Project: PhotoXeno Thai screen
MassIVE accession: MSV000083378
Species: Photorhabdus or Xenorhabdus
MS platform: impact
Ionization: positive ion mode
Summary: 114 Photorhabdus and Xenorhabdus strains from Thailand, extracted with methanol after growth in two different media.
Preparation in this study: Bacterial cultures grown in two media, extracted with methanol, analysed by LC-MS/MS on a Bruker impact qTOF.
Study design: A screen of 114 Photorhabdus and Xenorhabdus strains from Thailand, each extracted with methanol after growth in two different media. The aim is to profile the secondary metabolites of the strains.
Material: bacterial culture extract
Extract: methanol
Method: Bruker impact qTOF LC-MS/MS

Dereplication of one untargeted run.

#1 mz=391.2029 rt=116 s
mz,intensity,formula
373.197,13,C17H29N2O7+ (H2O lost)
356.188,5,
355.187,28,C17H27N2O6+ (2 H2O lost)
337.176,5,C17H25N2O5+ (3 H2O lost)
309.181,5,C16H25N2O4+ (CH6O4 lost)
307.165,29,C16H23N2O4+ (CH8O4 lost)
248.149,6,C11H22NO5+
242.103,5,
231.142,12,
230.139,100,C11H20NO4+
229.155,8,C11H21N2O3+
212.128,17,C11H18NO3+
202.123,13,C13H16NO+
200.107,8,C13H14NO+
185.095,6,C13H13O+
184.112,5,C13H14N+
164.107,10,C10H14NO+
129.102,5,C6H13N2O+
128.106,7,C7H14NO+
116.070,17,C5H10NO2+
105.033,5,C7H5O+
98.095,5,C6H12N+
Call: C17H31N2O8+; most likely C17H30N2O8 as [M+H]+. No structure assigned. Class: Carboxylic acids and derivatives.
Candidates for C17H30N2O8 [M+H]+, with the chance of each: CC(C)CC(NCC(=O)C(O)C(O)C(O)CO)C(=O)N1CCCC1C(=O)O (in silico) 0.17 | CCC(C)C(NCC(=O)C(O)C(O)C(O)CO)C(=O)N1CCCC1C(=O)O (in silico) 0.03 | not listed 0.80

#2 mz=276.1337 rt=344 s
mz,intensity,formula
233.115,18,
232.112,100,C17H14N+ (C2H4O lost)
155.061,4,
154.065,6,C11H8N+
128.061,5,
Call: Composition C19H18NO+; not identified further.
Candidates for C19H18NO [M]+, with the chance of each: OCC[n+]1ccc(-c2ccccc2)cc1-c1ccccc1 (in silico) 0.11 | OCC[n+]1cc(-c2ccccc2)cc(-c2ccccc2)c1 (in silico) 0.03 | not listed 0.86

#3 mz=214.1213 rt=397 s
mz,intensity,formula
212.165,19,
170.094,16,C12H12N+ (C2H4O lost)
168.140,15,
166.123,45,
153.115,17,
152.106,61,
138.089,15,C8H12NO+ (C6H4 lost)
137.082,17,
136.930,31,
130.065,34,C9H8N+ (C5H8O lost)
129.070,19,
128.059,16,
125.080,15,
124.075,63,C7H10NO+ (C7H6 lost)
118.920,34,
115.055,19,C9H7+ (C5H9NO lost)
110.060,15,C6H8NO+
105.032,100,C7H5O+
103.053,20,C8H7+
100.075,82,C5H10NO+
98.059,27,C5H8NO+
96.043,16,C5H6NO+
Call: Composition C14H16NO+; not identified further.

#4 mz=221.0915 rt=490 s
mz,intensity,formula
203.085,16,
202.078,19,
193.101,13,
179.081,7,
178.078,32,
149.023,7,
143.048,5,
116.057,11,
115.054,100,C9H7+
105.033,45,C7H5O+
Call: Composition C14H14NaO+; not identified further. Another ion of the same compound would help confirm this.

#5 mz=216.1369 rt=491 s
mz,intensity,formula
214.127,4,
213.139,11,
203.085,16,
202.078,20,
197.108,4,
193.102,15,
191.085,3,
178.078,39,
168.138,5,
143.050,4,C10H7O+ (C4H11N lost)
138.055,4,
135.091,4,
131.052,3,
129.070,3,
128.062,4,
115.054,100,C9H7+
108.081,3,
105.033,43,C7H5O+
95.049,3,
Call: Composition C14H18NO+; not identified further.

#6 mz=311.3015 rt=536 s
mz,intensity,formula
295.283,23,
294.279,100,C19H36NO+ (NH3 lost)
223.207,5,C15H27O+ (C4H12N2 lost)
205.197,7,
163.100,10,
154.984,5,
147.080,14,
146.096,10,
139.111,6,C9H15O+
136.973,19,
135.117,10,C10H15+
130.064,6,
129.069,21,
121.100,6,C9H13+
117.056,5,
111.115,8,C8H15+
109.099,15,C8H13+
107.084,7,C8H11+
105.069,8,C8H9+
100.075,6,C5H10NO+
97.100,10,C7H13+
95.084,18,C7H11+
Call: C19H39N2O+; most likely C19H38N2O as [M+H]+. No structure assigned. Class: Fatty Acyls.

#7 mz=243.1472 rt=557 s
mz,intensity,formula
231.104,24,
230.098,25,
226.123,9,C15H16NO+ (NH3 lost)
218.094,9,
217.090,6,
215.154,5,C14H19N2+ (CO lost)
201.079,5,
168.080,51,C12H10N+ (C3H9NO lost)
167.073,11,
156.075,11,
155.072,100,
154.065,52,C11H8N+ (C4H11NO lost)
152.093,7,
131.070,7,
130.065,43,C9H8N+
129.069,62,
128.061,27,
127.053,5,C10H7+
120.080,10,C8H10N+
116.059,6,
115.054,11,C9H7+
103.054,10,C8H7+
Call: C15H19N2O+; most likely C15H18N2O as [M+H]+. No structure assigned.

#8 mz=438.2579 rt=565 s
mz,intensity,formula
406.204,18,
317.165,8,
304.123,9,
303.120,19,
298.245,16,
297.242,100,C18H33O3+
294.148,9,C12H25NO5P+
292.171,6,
289.152,5,C14H26O4P+
276.139,6,
244.111,10,
223.206,5,C15H27O+
216.061,7,C5H15NO6P+
213.103,7,
164.107,9,C10H14NO+
163.098,7,
147.080,20,C10H11O+
132.084,6,
129.069,12,
119.086,5,C9H11+
105.033,6,C7H5O+
98.983,7,H4O4P+
Call: Lipid: LPE 15:1 (C20H40NO7P, [M+H]+).

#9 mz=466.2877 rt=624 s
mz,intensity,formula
326.277,18,
325.274,100,C20H37O3+
294.279,12,C19H36NO+
216.063,3,
155.011,3,
109.100,3,
98.983,4,H4O4P+
97.100,4,
95.084,5,C7H11+
Call: LPE 17:1, C22H44NO7P, [M+H]+; lysophosphatidylethanolamine by its class-specific fragments.

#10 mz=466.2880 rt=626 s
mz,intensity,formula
326.277,19,
325.273,100,C20H37O3+
294.279,12,C19H36NO+
216.063,4,
155.010,5,
98.983,3,
95.084,4,
Call: LPE 17:1, C22H44NO7P, [M+H]+; lysophosphatidylethanolamine by its class-specific fragments.

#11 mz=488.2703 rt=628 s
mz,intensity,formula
488.274,36,C22H44NNaO7P+ (precursor)
447.238,4,
446.235,21,
445.233,100,C20H39NaO7P+ (C2H5N lost)
427.222,17,C20H37NaO6P+ (C2H7NO lost)
365.266,5,C20H38NaO4+
326.278,5,
325.273,32,C20H37O3+
195.003,13,
176.991,3,
164.009,5,
145.996,5,C2H6NNaO3P+
133.086,5,C6H13O3+
124.079,5,
120.965,11,
Call: C22H44NNaO7P+; most likely C22H44NO7P as [M+Na]+. No structure assigned.

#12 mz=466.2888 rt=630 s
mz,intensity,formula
326.277,18,
325.274,100,C20H37O3+
295.283,3,
294.280,11,C19H36NO+
216.063,4,
173.022,3,
155.009,5,C3H8O5P+
98.983,5,H4O4P+
97.100,3,
95.084,5,C7H11+
Call: lysophosphatidylethanolamine; LPE 17:1; C22H44NO7P; [M+H]+.
